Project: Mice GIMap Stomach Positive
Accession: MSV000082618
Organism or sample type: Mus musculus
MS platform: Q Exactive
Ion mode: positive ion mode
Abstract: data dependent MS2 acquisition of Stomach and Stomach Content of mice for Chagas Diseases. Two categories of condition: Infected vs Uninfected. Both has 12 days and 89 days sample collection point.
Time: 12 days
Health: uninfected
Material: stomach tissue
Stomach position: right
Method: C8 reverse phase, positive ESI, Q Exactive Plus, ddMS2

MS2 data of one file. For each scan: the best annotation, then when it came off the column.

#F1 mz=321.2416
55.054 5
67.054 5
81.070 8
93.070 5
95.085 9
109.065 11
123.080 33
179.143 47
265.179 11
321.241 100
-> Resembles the [M+H]+ spectrum of FA 18:4 (m/z 277.2162); the precursor differs by +C2H4O. That gives C20H32O3 ([M+H]+). The formula is firmer than the structure. It comes off at 2.99 min.
Peak assignments: 321.241: C20H33O3+ (precursor); 265.179: C16H25O3+; 179.143: C12H19O+; 123.080: C8H11O+; 109.065: C7H9O+; 95.085: C7H11+; 93.070: C7H9+; 81.070: C6H9+; 67.054: C5H7+; 55.054: C4H7+

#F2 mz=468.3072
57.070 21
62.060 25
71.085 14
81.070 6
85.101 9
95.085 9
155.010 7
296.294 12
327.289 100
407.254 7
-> Level 3: LPE 17:0 | C22H46NO7P | [M+H]+. It comes off at 2.97 min.
Peak assignments: 407.254: C20H40O6P+; 327.289: C20H39O3+; 296.294: C19H38NO+; 155.010: C3H8O5P+; 95.085: C7H11+; 85.101: C6H13+; 81.070: C6H9+; 71.085: C5H11+; 62.060: C2H8NO+; 57.070: C4H9+

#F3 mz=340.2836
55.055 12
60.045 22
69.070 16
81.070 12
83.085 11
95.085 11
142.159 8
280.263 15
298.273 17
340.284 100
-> Ion C20H38NO3+, likely [M+H]+ of C20H37NO3; structure open. Class: Fatty Acyls. Estimated probability 0.79. It comes off at 3.12 min.
Peak assignments: 340.284: C20H38NO3+ (precursor); 298.273: C18H36NO2+; 280.263: C18H34NO+; 142.159: C9H20N+; 95.085: C7H11+; 83.085: C6H11+; 81.070: C6H9+; 69.070: C5H9+; 60.045: C2H6NO+; 55.055: C4H7+

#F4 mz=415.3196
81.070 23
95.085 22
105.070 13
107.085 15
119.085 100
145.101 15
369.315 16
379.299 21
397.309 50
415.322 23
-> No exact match. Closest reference: Calcidiol, C=C1CCC(O)CC1=CC=C1CCCC2(C)C1CCC2C(C)CCCC(C)(C)O ([M+H-H2O]+ 383.3308), shifted by +31.9898 (+O2). That gives C27H43O3+. The scaffold is a hypothesis. It comes off at 3.14 min.
Peak assignments: 415.322: C27H43O3+ (precursor); 397.309: C27H41O2+; 119.085: C9H11+; 107.085: C8H11+; 105.070: C8H9+; 95.085: C7H11+; 81.070: C6H9+

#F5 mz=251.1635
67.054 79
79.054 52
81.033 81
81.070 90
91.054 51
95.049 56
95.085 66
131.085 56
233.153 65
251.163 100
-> Ion C15H23O3+; neutral C15H22O3, RDBE 5; structure open. It comes off at 2.47 min.
Peak assignments: 251.163: C15H23O3+ (precursor); 233.153: C15H21O2+; 131.085: C10H11+; 95.085: C7H11+; 95.049: C6H7O+; 91.054: C7H7+; 81.070: C6H9+; 81.033: C5H5O+; 79.054: C6H7+; 67.054: C5H7+

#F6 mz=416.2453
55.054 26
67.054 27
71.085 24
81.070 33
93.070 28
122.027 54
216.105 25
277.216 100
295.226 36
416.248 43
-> Ion C21H38NO5S+, likely [M+H]+ of C21H37NO5S; structure open. Estimated probability 0.74. It comes off at 2.64 min.
Peak assignments: 416.248: C21H38NO5S+ (precursor); 295.226: C18H31O3+; 277.216: C18H29O2+; 216.105: C10H18NO2S+; 122.027: C3H8NO2S+; 93.070: C7H9+; 81.070: C6H9+; 71.085: C5H11+; 67.054: C5H7+; 55.054: C4H7+

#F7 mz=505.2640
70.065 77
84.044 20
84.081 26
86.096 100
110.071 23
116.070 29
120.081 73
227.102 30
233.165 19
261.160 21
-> Ion C25H37N4O7+, likely [M+H]+ of C25H36N4O7; structure open. Estimated probability 0.99. It comes off at 2.30 min.
Peak assignments: 261.160: C15H21N2O2+; 233.165: C14H21N2O+; 227.102: C10H15N2O4+; 120.081: C8H10N+; 116.070: C5H10NO2+; 110.071: C5H8N3+; 86.096: C5H12N+; 84.081: C5H10N+; 84.044: C4H6NO+; 70.065: C4H8N+
Ranked candidates for C25H36N4O7 [M+H]+: 19% CCC(C)C(N)C(=O)NC(Cc1ccccc1)C(=O)NC(CCC(=O)O)C(=O)N1CCCC1C(=O)O (in silico); 81% none of these

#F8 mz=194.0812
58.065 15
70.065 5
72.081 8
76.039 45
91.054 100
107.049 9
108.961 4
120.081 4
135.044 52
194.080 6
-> Phenylacetylglycine, O=C(O)CNC(=O)Cc1ccccc1; C10H11NO3, [M+H]+. No standard was run. Class: Carboxylic acids and derivatives. Estimated probability 0.90. It comes off at 2.05 min.
Peak assignments: 194.080: C10H12NO3+ (precursor); 135.044: C8H7O2+; 107.049: C7H7O+; 91.054: C7H7+ benzyl/tropylium; 76.039: C2H6NO2+; 70.065: C4H8N+; 58.065: C3H8N+
Ranked candidates for C10H11NO3 [M+H]+: 90% Phenylacetylglycine, O=C(O)CNC(=O)Cc1ccccc1; 10% none of these

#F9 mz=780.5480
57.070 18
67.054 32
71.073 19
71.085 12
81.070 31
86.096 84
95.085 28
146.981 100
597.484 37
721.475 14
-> Ion C42H80NNaO8P+, likely [M+Na]+ of C42H80NO8P; structure open. Class: Glycerophospholipids. Estimated probability 0.90. It comes off at 3.33 min.
Peak assignments: 721.475: C39H71NaO8P+; 146.981: C2H5NaO4P+; 95.085: C7H11+; 86.096: C5H12N+; 81.070: C6H9+; 71.085: C5H11+; 67.054: C5H7+; 57.070: C4H9+

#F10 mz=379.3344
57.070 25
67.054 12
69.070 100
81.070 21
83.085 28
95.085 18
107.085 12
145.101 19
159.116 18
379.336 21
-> The ion is C28H43+. Class: Steroids and steroid derivatives. Estimated probability 1.00. It comes off at 3.07 min.
Peak assignments: 379.336: C28H43+ (precursor); 159.116: C12H15+; 145.101: C11H13+; 107.085: C8H11+; 95.085: C7H11+; 83.085: C6H11+; 81.070: C6H9+; 69.070: C5H9+; 67.054: C5H7+; 57.070: C4H9+
Ranked candidates: 26% Ergosterol, CC(C)C(C)C=CC(C)C1CCC2C3=CC=C4CC(O)CCC4(C)C3CCC21C as [M+H-H2O]+; 8% CC(C)C(C)C=CC(C)C1CCC2C3C(O)C=C4CC(O)CCC4(C)C3CCC12C as [M+H-2H2O]+; 4% CC1=C(C=CC2=CCCC3(C)C2CCC3C(C)C=CC(C)C(C)C)CC(O)CC1 as [M+H-H2O]+; 3% ergosta-7,22-diene-3beta,6beta-diol, CC(C)C(C)C=CC(C)C1CCC2C3=CC(O)C4CC(O)CCC4(C)C3CCC21C as [M+H-2H2O]+; 59% none of these

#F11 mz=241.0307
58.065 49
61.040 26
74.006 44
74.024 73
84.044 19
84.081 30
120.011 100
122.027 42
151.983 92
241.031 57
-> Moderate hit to Cystine, NC(CSSCC(N)C(=O)O)C(=O)O; C6H12N2O4S2 as [M+H]+. The formula is firmer than the structure. (Carboxylic acids and derivatives). It comes off at 0.37 min.
Peak assignments: 241.031: C6H13N2O4S2+ (precursor); 151.983: C3H6NO2S2+; 122.027: C3H8NO2S+; 120.011: C3H6NO2S+; 74.024: C2H4NO2+; 74.006: C2H4NS+

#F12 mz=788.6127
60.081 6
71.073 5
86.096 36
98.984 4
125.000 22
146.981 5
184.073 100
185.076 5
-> Lipid PC 36:1 (C44H86NO8P, [M+H]+); chains and positions are not fixed. Estimated probability 0.97. It comes off at 3.34 min.
Peak assignments: 184.073: C5H15NO4P+; 125.000: C2H6O4P+; 98.984: H4O4P+; 86.096: C5H12N+; 60.081: C3H10N+

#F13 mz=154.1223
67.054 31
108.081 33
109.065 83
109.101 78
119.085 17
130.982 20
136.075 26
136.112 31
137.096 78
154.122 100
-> The ion is C9H16NO+. Estimated probability 0.99. It comes off at 2.39 min.
Peak assignments: 154.122: C9H16NO+ (precursor); 137.096: C9H13O+; 136.112: C9H14N+; 119.085: C9H11+; 109.101: C8H13+; 109.065: C7H9O+; 108.081: C7H10N+; 67.054: C5H7+

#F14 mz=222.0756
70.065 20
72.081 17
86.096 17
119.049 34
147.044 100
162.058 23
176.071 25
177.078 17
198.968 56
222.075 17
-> Ion C11H12NO4+, likely [M+H]+ of C11H11NO4; structure open. Estimated probability 0.94. It comes off at 1.82 min.
Peak assignments: 222.075: C11H12NO4+ (precursor); 177.078: C10H11NO2+•; 176.071: C10H10NO2+; 147.044: C9H7O2+; 119.049: C8H7O+; 70.065: C4H8N+
Ranked candidates for C11H11NO4 [M+H]+: 47% 2-[[(E)-3-(4-hydroxyphenyl)prop-2-enoyl]amino]acetic acid, O=C(O)CNC(=O)C=Cc1ccc(O)cc1; 53% none of these

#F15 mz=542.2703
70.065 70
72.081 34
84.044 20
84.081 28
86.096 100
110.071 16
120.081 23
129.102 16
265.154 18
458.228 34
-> Ion C25H40N3O10+, likely [M+H]+ of C25H39N3O10; structure open. Class: Carboxylic acids and derivatives. Estimated probability 0.92. It comes off at 2.29 min.
Peak assignments: 458.228: C24H32N3O6+; 265.154: C14H21N2O3+; 129.102: C6H13N2O+; 120.081: C8H10N+; 110.071: C5H8N3+; 86.096: C5H12N+; 84.081: C5H10N+; 84.044: C4H6NO+; 72.081: C4H10N+; 70.065: C4H8N+
Ranked candidates for C25H39N3O10 [M+H]+: 17% CCC(C)C(NC(=O)C(NCC(=O)C(O)C(O)C(O)CO)C(C)O)C(=O)NC(Cc1ccccc1)C(=O)O (in silico); 83% none of these

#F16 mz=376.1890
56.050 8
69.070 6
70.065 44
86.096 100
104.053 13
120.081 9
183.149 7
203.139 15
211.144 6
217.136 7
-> Ion C16H30N3O5S+, likely [M+H]+ of C16H29N3O5S; structure open. Class: Carboxylic acids and derivatives. Estimated probability 0.99. It comes off at 2.37 min.
Peak assignments: 217.136: C10H21N2OS+; 211.144: C11H19N2O2+; 203.139: C9H19N2O3+; 183.149: C10H19N2O+; 120.081: C8H10N+; 104.053: C4H10NS+; 86.096: C5H12N+; 70.065: C4H8N+; 69.070: C5H9+; 56.050: C3H6N+
Ranked candidates for C16H29N3O5S [M+H]+: 17% CCC(C)C(NC(=O)C(CCSC)NC(C)=O)C(=O)NC(C)C(=O)O (in silico); 83% none of these

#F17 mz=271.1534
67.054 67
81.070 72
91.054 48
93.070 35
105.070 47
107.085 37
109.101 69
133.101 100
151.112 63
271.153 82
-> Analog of 1,5,9-trihydroxy-5,7,7-trimethyl-4,5a,6,8,8a,9-hexahydro-1H-azuleno[5,6-c]furan-3-one (CC1(C)CC2C(O)C3=C(CC(C)(O)C2C1)C(=O)OC3O); mass difference -12.0000, -C. So [M+H]+ of C14H22O5. The scaffold is a hypothesis. It comes off at 2.49 min.
Peak assignments: 271.153: C14H23O5+ (precursor); 133.101: C10H13+; 109.101: C8H13+; 107.085: C8H11+; 105.070: C8H9+; 93.070: C7H9+; 91.054: C7H7+; 81.070: C6H9+; 67.054: C5H7+

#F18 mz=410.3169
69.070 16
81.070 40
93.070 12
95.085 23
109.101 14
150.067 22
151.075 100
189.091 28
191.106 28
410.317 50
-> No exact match. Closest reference: delta-Tocotrienol, CC(C)=CCCC(C)=CCCC(C)=CCCC1(C)CCc2cc(O)cc(C)c2O1 ([M]+ 396.3023), shifted by +14.0157 (+CH2). Ion formula C28H42O2+. Likely change: one more CH2 (methylated form or homolog). The link is tentative. It comes off at 3.53 min.
Peak assignments: 410.317: C28H42O2+ (precursor); 191.106: C12H15O2+; 189.091: C12H13O2+; 151.075: C9H11O2+; 150.067: C9H10O2+•; 109.101: C8H13+; 95.085: C7H11+; 93.070: C7H9+; 81.070: C6H9+; 69.070: C5H9+

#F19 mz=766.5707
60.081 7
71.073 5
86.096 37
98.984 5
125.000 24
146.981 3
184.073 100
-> The ion is C44H81NO7P+. Class: Glycerophospholipids. Estimated probability 0.99. It comes off at 3.29 min.
Peak assignments: 184.073: C5H15NO4P+; 125.000: C2H6O4P+; 98.984: H4O4P+; 86.096: C5H12N+; 60.081: C3H10N+
